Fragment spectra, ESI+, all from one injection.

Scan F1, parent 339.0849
80.949|392 81.070|525 [C6H9+] 84.961|358 86.040|374 103.040|355 [C4H7O3+] 115.077|403 [C6H11O2+] 131.071|3213 [C6H11O3+] 171.953|366 188.046|669 [C11H8O3+•] 241.043|373 263.109|593 305.140|408 321.137|596 339.085|9999 [C17H16NaO6+ precursor]
Annotation: Likely formula C17H16O6 ([M+Na]+, ion C17H16NaO6+). This ion alone may not settle the call. Confidence 0.92. Retention 2.9 min.

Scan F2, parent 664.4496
87.044|3164 [C4H7O2+] 89.060|9999 [C4H9O2+] 90.064|275 131.070|825 [C6H11O3+] 133.086|6386 [C6H13O3+] 134.091|234 140.069|220 175.098|491 177.115|1562 [C11H15NO+•] 221.141|238 447.354|243
Annotation: Likely formula C30H62O14 ([M+NH4]+, ion C30H66NO14+). Likely class: Organooxygen compounds. Confidence 0.95. Retention 3.2 min.

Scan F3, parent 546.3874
87.044|1199 [C4H7O2+] 89.060|8871 [C4H9O2+] 90.064|481 117.092|267 131.072|503 133.086|9999 [C6H13O3+] 134.090|746 175.099|367 177.112|970 [C8H17O4+] 221.139|659 [C10H21O5+] 239.152|357 279.184|392 447.354|365
Annotation: Likely formula C25H52O11 ([M+NH4]+, ion C25H56NO11+). Likely class: Organooxygen compounds. Confidence 0.96. Retention 3.2 min.
Chance of each structure for C25H52O11 [M+NH4]+: CC(CO)OCC(C)OCC(C)OCC(C)OCC(C)OCCOCCOCCOCCOCCO (in silico): 0.11; CC(O)COC(C)COC(C)COC(C)COC(C)COCCOCCOCCOCCOCCO (in silico): 0.05; other: 0.84

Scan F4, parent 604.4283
87.044|978 [C4H7O2+] 89.060|7792 [C4H9O2+] 90.064|310 117.093|380 131.072|345 133.086|9999 [C6H13O3+] 134.089|545 175.099|312 177.112|1235 [C8H17O4+] 221.139|853 [C10H21O5+] 239.152|400 279.184|450
Annotation: Likely formula C28H58O12 ([M+NH4]+, ion C28H62NO12+). Likely class: Organooxygen compounds. Confidence 0.93. Retention 3.5 min.
Chance of each structure for C28H58O12 [M+NH4]+: CC(CO)OCC(C)OCC(C)OCC(C)OCC(C)OCC(C)OCCOCCOCCOCCOCCO (in silico): 0.09; CC(O)COC(C)COC(C)COC(C)COC(C)COC(C)COCCOCCOCCOCCOCCO (in silico): 0.04; other: 0.87

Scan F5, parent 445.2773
89.061|270 [C4H9O2+] 93.071|82 [C7H9+] 95.086|84 [C7H11+] 97.066|86 [C6H9O+] 107.087|91 [C8H11+] 121.102|105 [C9H13+] 123.081|85 [C8H11O+] 123.118|72 133.087|176 137.097|72 [C9H13O+] 147.118|75 177.114|110 401.232|77 445.277|9999 [C21H42NaO8+ precursor]
Annotation: Likely formula C21H42O8 ([M+Na]+, ion C21H42NaO8+). Likely class: Organooxygen compounds. This ion alone may not settle the call. Confidence 0.91. Retention 3.6 min.

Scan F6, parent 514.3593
80.055|535 87.044|502 [C4H7O2+] 89.060|1958 [C4H9O2+] 102.068|548 103.075|1317 [C5H11O2+] 117.091|880 [C6H13O2+] 131.070|9999 [C6H11O3+] 132.074|642 133.086|1634 [C6H13O3+] 177.112|892 [C8H17O4+] 189.112|423 [C9H17O4+] 199.125|612 221.138|430 [C10H21O5+] 447.347|441
Annotation: Likely formula C24H48O10 ([M+NH4]+, ion C24H52NO10+). Confidence 0.97. Retention 3.9 min.

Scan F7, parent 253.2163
81.070|9428 [C6H9+ (loss of C10H20O2)] 83.086|8588 [C6H11+ (loss of C10H18O2)] 95.086|9999 [C7H11+ (loss of C9H18O2)] 97.101|9955 [C7H13+ (loss of C9H16O2)] 109.101|5981 [C8H13+ (loss of C8H16O2)] 111.117|4116 [C8H15+ (loss of C8H14O2)] 119.086|4365 [C9H11+ (loss of C7H18O2)] 121.101|7177 [C9H13+ (loss of C7H16O2)] 133.101|6025 [C10H13+ (loss of C6H16O2)] 135.117|5966 [C10H15+ (loss of C6H14O2)] 161.133|3877 217.195|8788 [C16H25+ (loss of 2 H2O)] 235.206|5673 [C16H27O+ (loss of H2O)] 253.216|5537 [C16H29O2+ precursor]
Annotation: The ion is C16H29O2+. Confidence 1.00. Retention 3.9 min.

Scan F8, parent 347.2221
81.071|689 [C6H9+] 109.102|677 [C8H13+] 121.029|821 [C7H5O2+] 125.060|742 [C7H9O2+] 211.148|843 [C16H19+ (loss of C5H12O4)] 283.205|1382 [C20H27O+ (loss of CH2O2 + H2O)] 301.215|3842 [C20H29O2+ (loss of CH2O2)] 302.219|995 311.200|3388 [C21H27O2+ (loss of 2 H2O)] 312.203|755 329.176|867 329.211|9999 [C21H29O3+ (loss of H2O)] 330.213|2666 347.227|1184
Annotation: Level 4: C21H30O4 | [M+H]+. Retention 3.9 min.

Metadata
Source: Zea mays
MS platform: Q-Exactive
Study design: Corn tissue was incubated with Bacillus subtilis and compared with untreated control corn. Plant tissues were dissected and extracted with methanol for untargeted LC-MS/MS profiling, with samples arranged in multi-well plates.
Preparation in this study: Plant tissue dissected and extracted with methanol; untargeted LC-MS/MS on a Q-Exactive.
Treatment: untreated control
Extract: methanol
Material: corn plant tissue
Title: Corn-Bacillus Interaction V
